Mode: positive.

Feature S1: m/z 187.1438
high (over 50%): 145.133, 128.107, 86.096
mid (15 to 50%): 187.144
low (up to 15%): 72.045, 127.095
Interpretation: C9H18N2O2, seen as [M+H]+. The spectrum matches N-(5-acetamidopentyl)acetamide, CC(=O)NCCCCCNC(C)=O (MSI level 2). Class: Organic acids and derivatives > Carboxylic acids and derivatives. Retention time: 40 s.
Assigned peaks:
- 72.045 C3H6NO+
- 86.096 C5H12N+
- 128.107 C7H14NO+
- 145.133 C7H17N2O+
- 187.144 C9H19N2O2+ precursor

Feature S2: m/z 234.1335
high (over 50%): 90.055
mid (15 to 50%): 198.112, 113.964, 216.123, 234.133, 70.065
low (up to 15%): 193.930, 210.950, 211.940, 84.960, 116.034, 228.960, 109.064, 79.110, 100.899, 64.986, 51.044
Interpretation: C10H20NO5+; most likely C10H19NO5 as [M+H]+. No structure assigned. Retention time: 60 s.
Chance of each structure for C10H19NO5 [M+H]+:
- 0.33 CC(O)C(C)(C)C(O)C(=O)NCCC(=O)O
- 0.67 other
Assigned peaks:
- 64.986 HO4+
- 70.065 C4H8N+
- 90.055 C3H8NO2+
- 109.064 C7H9O+
- 116.034 C4H6NO3+
- 198.112 C10H16NO3+
- 216.123 C10H18NO4+
- 234.133 C10H20NO5+ precursor

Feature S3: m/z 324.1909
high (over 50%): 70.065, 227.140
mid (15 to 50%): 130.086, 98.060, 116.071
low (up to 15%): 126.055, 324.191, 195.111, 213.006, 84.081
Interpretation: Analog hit: prolylprolyllysine | NCCCCC(NC(=O)C1CCCN1C(=O)C1CCCN1)C(=O)O | [M+H]+ | delta -17.0265 | -H3N. Ion formula C16H26N3O4+. The link is tentative. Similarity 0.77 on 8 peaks. Retention time: 62 s.
Assigned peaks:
- 70.065 C4H8N+
- 84.081 C5H10N+
- 98.060 C5H8NO+
- 116.071 C5H10NO2+
- 126.055 C6H8NO2+
- 130.086 C6H12NO2+
- 227.140 C11H19N2O3+
- 324.191 C16H26N3O4+ precursor

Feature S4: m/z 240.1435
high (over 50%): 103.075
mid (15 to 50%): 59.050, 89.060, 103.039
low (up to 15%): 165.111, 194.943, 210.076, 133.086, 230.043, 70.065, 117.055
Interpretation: C9H22NO6+; most likely C9H18O6 as [M+NH4]+. No structure assigned. Retention time: 66 s.
Assigned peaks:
- 59.050 C3H7O+
- 89.060 C4H9O2+
- 103.039 C4H7O3+
- 103.075 C5H11O2+
- 117.055 C5H9O3+
- 133.086 C6H13O3+
- 165.111 C7H17O4+

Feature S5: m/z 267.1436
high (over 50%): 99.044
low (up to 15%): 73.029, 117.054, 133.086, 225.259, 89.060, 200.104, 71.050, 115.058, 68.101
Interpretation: C11H23O7+; most likely C11H22O7 as [M+H]+. No structure assigned. Retention time: 82 s.
Chance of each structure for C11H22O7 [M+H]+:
- 0.04 O=C(O)CCOCCOCCOCCOCCO (in silico)
- 0.03 O=C(CCO)OCCOCCOCCOCCO (in silico)
- 0.03 O=C(CCOCCO)OCCOCCOCCO (in silico)
- 0.90 other
Assigned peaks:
- 71.050 C4H7O+
- 73.029 C3H5O2+
- 89.060 C4H9O2+
- 99.044 C5H7O2+
- 117.054 C5H9O3+
- 133.086 C6H13O3+

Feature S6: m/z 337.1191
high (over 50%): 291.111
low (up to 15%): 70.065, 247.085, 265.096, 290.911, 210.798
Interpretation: No confident match or formula. Retention time: 98 s.

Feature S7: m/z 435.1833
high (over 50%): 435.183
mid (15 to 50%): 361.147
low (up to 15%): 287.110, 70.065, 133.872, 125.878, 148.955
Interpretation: No confident match or formula. Retention time: 129 s.

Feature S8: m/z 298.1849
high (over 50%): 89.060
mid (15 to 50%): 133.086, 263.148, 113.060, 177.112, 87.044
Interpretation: C12H28NO7+; most likely C12H24O7 as [M+NH4]+. No structure assigned. Class: Organooxygen compounds. Retention time: 131 s.
Chance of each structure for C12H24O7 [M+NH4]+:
- 0.15 O=CCOCCOCCOCCOCCOCCO
- 0.08 1,4,7,10,13,16-hexaoxacyclooctadecan-2-ol, OC1COCCOCCOCCOCCOCCO1
- 0.07 1,4,7,10,13-pentaoxacycloheptadecane-15,16-diol, OC1COCCOCCOCCOCCOCC1O
- 0.06 O=C(CCCO)OCCOCCOCCOCCO (in silico)
- 0.64 other
Assigned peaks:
- 87.044 C4H7O2+
- 89.060 C4H9O2+
- 113.060 C6H9O2+
- 133.086 C6H13O3+
- 177.112 C8H17O4+
- 263.148 C12H23O6+

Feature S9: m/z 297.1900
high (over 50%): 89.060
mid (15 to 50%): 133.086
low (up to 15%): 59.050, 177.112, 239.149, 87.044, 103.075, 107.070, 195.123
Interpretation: C13H29O7+; most likely C13H28O7 as [M+H]+. No structure assigned. Class: Organooxygen compounds. Retention time: 133 s.
Chance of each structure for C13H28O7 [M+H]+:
- 0.19 hexaethylene glycol monomethyl ether, COCCOCCOCCOCCOCCOCCO
- 0.11 CC(CO)OCCOCCOCCOCCOCCO (in silico)
- 0.10 OCCCOCCOCCOCCOCCOCCO
- 0.09 CC(O)COCCOCCOCCOCCOCCO
- 0.51 other
Assigned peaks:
- 59.050 C3H7O+
- 87.044 C4H7O2+
- 89.060 C4H9O2+
- 103.075 C5H11O2+
- 133.086 C6H13O3+
- 177.112 C8H17O4+
- 239.149 C10H23O6+

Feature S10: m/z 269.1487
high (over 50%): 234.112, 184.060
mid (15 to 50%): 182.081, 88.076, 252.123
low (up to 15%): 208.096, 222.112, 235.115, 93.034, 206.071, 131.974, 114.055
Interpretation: Level 4: C13H20N2O4 | [M+H]+. Retention time: 134 s.
Assigned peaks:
- 88.076 C4H10NO+
- 93.034 C6H5O+
- 182.081 C9H12NO3+
- 184.060 C8H10NO4+
- 208.096 C11H14NO3+
- 222.112 C12H16NO3+
- 234.112 C13H16NO3+
- 252.123 C13H18NO4+

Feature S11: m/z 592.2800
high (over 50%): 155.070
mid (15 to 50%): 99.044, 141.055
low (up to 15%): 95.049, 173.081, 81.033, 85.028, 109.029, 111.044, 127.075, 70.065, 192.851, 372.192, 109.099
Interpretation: C23H46NO16+; most likely C23H42O16 as [M+NH4]+. No structure assigned. Class: Organooxygen compounds. Retention time: 135 s.
Assigned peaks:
- 81.033 C5H5O+
- 85.028 C4H5O2+
- 95.049 C6H7O+
- 99.044 C5H7O2+
- 109.029 C6H5O2+
- 111.044 C6H7O2+
- 127.075 C7H11O2+
- 141.055 C7H9O3+
- 155.070 C8H11O3+
- 173.081 C8H13O4+

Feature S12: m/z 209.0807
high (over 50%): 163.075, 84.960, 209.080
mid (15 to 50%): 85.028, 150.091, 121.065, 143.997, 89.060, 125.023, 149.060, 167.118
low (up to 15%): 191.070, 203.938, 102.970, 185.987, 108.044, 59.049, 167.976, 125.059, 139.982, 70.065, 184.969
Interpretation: C11H13O4+; most likely C11H12O4 as [M+H]+. No structure assigned. Retention time: 140 s.
Assigned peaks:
- 59.049 C3H7O+
- 85.028 C4H5O2+
- 89.060 C4H9O2+
- 121.065 C8H9O+
- 125.023 C6H5O3+
- 125.059 C7H9O2+
- 149.060 C9H9O2+
- 163.075 C10H11O2+
- 191.070 C11H11O3+
- 209.080 C11H13O4+ precursor

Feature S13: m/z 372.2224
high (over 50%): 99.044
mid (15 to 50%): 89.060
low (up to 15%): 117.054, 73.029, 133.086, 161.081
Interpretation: C15H34NO9+; most likely C15H30O9 as [M+NH4]+. No structure assigned. Class: Carboxylic acids and derivatives. Retention time: 146 s.
Chance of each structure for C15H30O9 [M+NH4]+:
- 0.30 O=C(O)CCOCCOCCOCCOCCOCCOCCO
- 0.08 O=C(CCOCCOCCOCCO)OCCOCCOCCO (in silico)
- 0.62 other
Assigned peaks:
- 73.029 C3H5O2+
- 89.060 C4H9O2+
- 99.044 C5H7O2+
- 117.054 C5H9O3+
- 133.086 C6H13O3+
- 161.081 C7H13O4+

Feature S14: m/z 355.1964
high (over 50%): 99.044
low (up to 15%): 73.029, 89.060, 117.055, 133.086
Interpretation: C15H31O9+; most likely C15H30O9 as [M+H]+. No structure assigned. Class: Carboxylic acids and derivatives. Retention time: 147 s.
Chance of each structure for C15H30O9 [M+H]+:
- 0.45 O=C(O)CCOCCOCCOCCOCCOCCOCCO
- 0.04 O=C(CCOCCOCCOCCO)OCCOCCOCCO (in silico)
- 0.51 other
Assigned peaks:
- 73.029 C3H5O2+
- 89.060 C4H9O2+
- 99.044 C5H7O2+
- 117.055 C5H9O3+
- 133.086 C6H13O3+

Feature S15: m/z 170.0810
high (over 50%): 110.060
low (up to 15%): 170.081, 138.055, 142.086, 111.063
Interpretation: The ion is C8H12NO3+. Retention time: 151 s.
Assigned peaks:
- 110.060 C6H8NO+
- 138.055 C7H8NO2+
- 142.086 C7H12NO2+
- 170.081 C8H12NO3+ precursor

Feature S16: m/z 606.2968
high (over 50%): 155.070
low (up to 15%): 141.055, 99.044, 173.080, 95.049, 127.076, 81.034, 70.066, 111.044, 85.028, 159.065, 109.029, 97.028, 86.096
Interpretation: C24H48NO16+; most likely C24H44O16 as [M+NH4]+. No structure assigned. Class: Organooxygen compounds. Retention time: 159 s.
Chance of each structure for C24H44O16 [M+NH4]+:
- 0.44 COCC1OC(OC2C(COC)OC(OC3C(COC)OC(O)C(OC)C3O)C(OC)C2O)C(OC)C(O)C1O
- 0.08 COC1C(O)OC(CO)C(OC2OC(CO)C(OC3OC(CO)C(O)C(OC)C3OC)C(OC)C2OC)C1OC
- 0.06 COCC1OC(OC2C(COC)OC(OC3C(COC)OC(O)C(O)C3OC)C(O)C2OC)C(O)C(OC)C1O
- 0.42 other
Assigned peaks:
- 81.034 C5H5O+
- 95.049 C6H7O+
- 99.044 C5H7O2+
- 111.044 C6H7O2+
- 127.076 C7H11O2+
- 141.055 C7H9O3+
- 155.070 C8H11O3+
- 173.080 C8H13O4+

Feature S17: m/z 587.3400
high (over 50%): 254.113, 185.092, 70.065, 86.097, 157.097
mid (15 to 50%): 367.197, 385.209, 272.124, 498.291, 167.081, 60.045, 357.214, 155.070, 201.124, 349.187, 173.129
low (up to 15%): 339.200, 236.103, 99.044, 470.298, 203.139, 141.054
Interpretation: C26H47N6O9+; most likely C26H46N6O9 as [M+H]+. No structure assigned. Class: Polypeptides. Retention time: 166 s.
Assigned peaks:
- 60.045 C2H6NO+
- 70.065 C4H8N+
- 86.097 C5H12N+
- 99.044 C5H7O2+
- 141.054 C7H9O3+
- 155.070 C8H11O3+
- 157.097 C7H13N2O2+
- 167.081 C8H11N2O2+
- 173.129 C8H17N2O2+
- 185.092 C8H13N2O3+
- 201.124 C9H17N2O3+
- 203.139 C9H19N2O3+
- 236.103 C11H14N3O3+
- 254.113 C11H16N3O4+
- 272.124 C11H18N3O5+
- 349.187 C17H25N4O4+
- 357.214 C16H29N4O5+
- 385.209 C17H29N4O6+
- 470.298 C22H40N5O6+
- 498.291 C23H40N5O7+

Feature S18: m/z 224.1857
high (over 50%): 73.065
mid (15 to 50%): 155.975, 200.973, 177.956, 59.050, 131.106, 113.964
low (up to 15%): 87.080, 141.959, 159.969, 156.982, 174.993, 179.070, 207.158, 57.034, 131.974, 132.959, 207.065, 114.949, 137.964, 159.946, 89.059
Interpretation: C10H26NO4+; most likely C10H22O4 as [M+NH4]+. No structure assigned. Class: Organooxygen compounds. Retention time: 168 s.
Chance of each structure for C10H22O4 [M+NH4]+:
- 0.10 COCC(C)OCC(C)OCC(C)O
- 0.09 3-[3-(3-methoxypropoxy)propoxy]propan-1-ol, COCCCOCCCOCCCO
- 0.81 other
Assigned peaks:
- 59.050 C3H7O+
- 73.065 C4H9O+
- 87.080 C5H11O+
- 131.106 C7H15O2+
- 207.158 C10H23O4+

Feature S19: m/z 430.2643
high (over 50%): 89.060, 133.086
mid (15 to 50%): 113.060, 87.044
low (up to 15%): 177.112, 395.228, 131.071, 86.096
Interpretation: C18H40NO10+; most likely C18H36O10 as [M+NH4]+. No structure assigned. Retention time: 168 s.
Chance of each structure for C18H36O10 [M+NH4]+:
- 0.08 O=C(O)CCCOCCOCCOCCOCCOCCOCCOCCO (in silico)
- 0.08 COC(=O)CCOCCOCCOCCOCCOCCOCCOCCO
- 0.04 O=CCOCCOCCOCCOCCOCCOCCOCCOCCO (in silico)
- 0.80 other
Assigned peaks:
- 87.044 C4H7O2+
- 89.060 C4H9O2+
- 113.060 C6H9O2+
- 133.086 C6H13O3+
- 177.112 C8H17O4+
- 395.228 C18H35O9+

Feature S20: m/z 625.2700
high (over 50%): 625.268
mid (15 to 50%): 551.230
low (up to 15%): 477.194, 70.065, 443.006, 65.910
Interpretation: No annotation. Retention time: 169 s.

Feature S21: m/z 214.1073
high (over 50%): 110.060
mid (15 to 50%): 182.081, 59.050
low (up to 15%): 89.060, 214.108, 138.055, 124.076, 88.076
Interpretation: The ion is C10H16NO4+. Retention time: 174 s.
Assigned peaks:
- 59.050 C3H7O+
- 88.076 C4H10NO+
- 89.060 C4H9O2+
- 110.060 C6H8NO+
- 124.076 C7H10NO+
- 138.055 C7H8NO2+
- 182.081 C9H12NO3+
- 214.108 C10H16NO4+ precursor

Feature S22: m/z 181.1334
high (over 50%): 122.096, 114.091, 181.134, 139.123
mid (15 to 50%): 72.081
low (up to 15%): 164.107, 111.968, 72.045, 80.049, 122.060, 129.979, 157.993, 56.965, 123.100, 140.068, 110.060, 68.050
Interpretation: The ion is C10H17N2O+. Retention time: 175 s.
Assigned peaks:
- 72.045 C3H6NO+
- 72.081 C4H10N+
- 80.049 C5H6N+
- 114.091 C6H12NO+
- 122.060 C7H8NO+
- 122.096 C8H12N+
- 139.123 C8H15N2+
- 164.107 C10H14NO+
- 181.134 C10H17N2O+ precursor

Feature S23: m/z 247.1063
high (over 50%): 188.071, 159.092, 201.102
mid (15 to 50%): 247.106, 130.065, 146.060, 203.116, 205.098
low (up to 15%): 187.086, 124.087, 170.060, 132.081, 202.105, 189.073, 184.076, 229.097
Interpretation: [M+H]+ of N-Acetyltryptophan (C13H14N2O3); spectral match. C(C)(O)=NC(Cc1c[nH]c2ccccc12)C(=O)O. Belongs to Organic acids and derivatives / Carboxylic acids and derivatives. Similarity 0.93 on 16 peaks. Retention time: 175 s.
Assigned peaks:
- 130.065 C9H8N+ indolylmethyl (quinolinium)
- 132.081 C9H10N+
- 146.060 C9H8NO+
- 159.092 C10H11N2+ tryptophan immonium
- 170.060 C11H8NO+
- 184.076 C12H10NO+
- 187.086 C11H11N2O+
- 188.071 C11H10NO2+
- 201.102 C12H13N2O+
- 205.098 C11H13N2O2+
- 229.097 C13H13N2O2+
- 247.106 C13H15N2O3+ precursor

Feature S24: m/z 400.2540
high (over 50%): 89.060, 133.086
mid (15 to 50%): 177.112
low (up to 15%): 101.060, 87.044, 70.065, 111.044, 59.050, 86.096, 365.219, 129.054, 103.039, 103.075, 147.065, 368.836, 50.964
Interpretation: C17H38NO9+; most likely C17H34O9 as [M+NH4]+. No structure assigned. Retention time: 175 s.
Chance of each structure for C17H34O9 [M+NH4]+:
- 0.19 CCOC(=O)CCOCCOCCOCCOCCOCCOCCO
- 0.14 OCCOCCOCCOCCOCCOCCOCCOCC1CO1
- 0.67 other
Assigned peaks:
- 59.050 C3H7O+
- 87.044 C4H7O2+
- 89.060 C4H9O2+
- 101.060 C5H9O2+
- 103.039 C4H7O3+
- 111.044 C6H7O2+
- 129.054 C6H9O3+
- 133.086 C6H13O3+
- 177.112 C8H17O4+

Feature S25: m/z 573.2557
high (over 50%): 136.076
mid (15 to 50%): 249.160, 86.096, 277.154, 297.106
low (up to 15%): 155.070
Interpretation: The ion is C28H37N4O9+. Class: Polypeptides. Retention time: 177 s.
Assigned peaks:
- 86.096 C5H12N+
- 136.076 C8H10NO+
- 155.070 C8H11O3+
- 249.160 C14H21N2O2+
- 277.154 C15H21N2O3+

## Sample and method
Species: Homo sapiens
Instrument: Q Exactive
Preparation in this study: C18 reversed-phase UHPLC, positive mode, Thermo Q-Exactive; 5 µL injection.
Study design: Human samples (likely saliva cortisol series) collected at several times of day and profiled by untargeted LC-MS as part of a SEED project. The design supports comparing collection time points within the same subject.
Sample: method: C18 reversed-phase, positive mode, Q Exactive; time: 12:00
Study: SEED - - part 1 Jan 2018
Tags: SEED, Human
Repository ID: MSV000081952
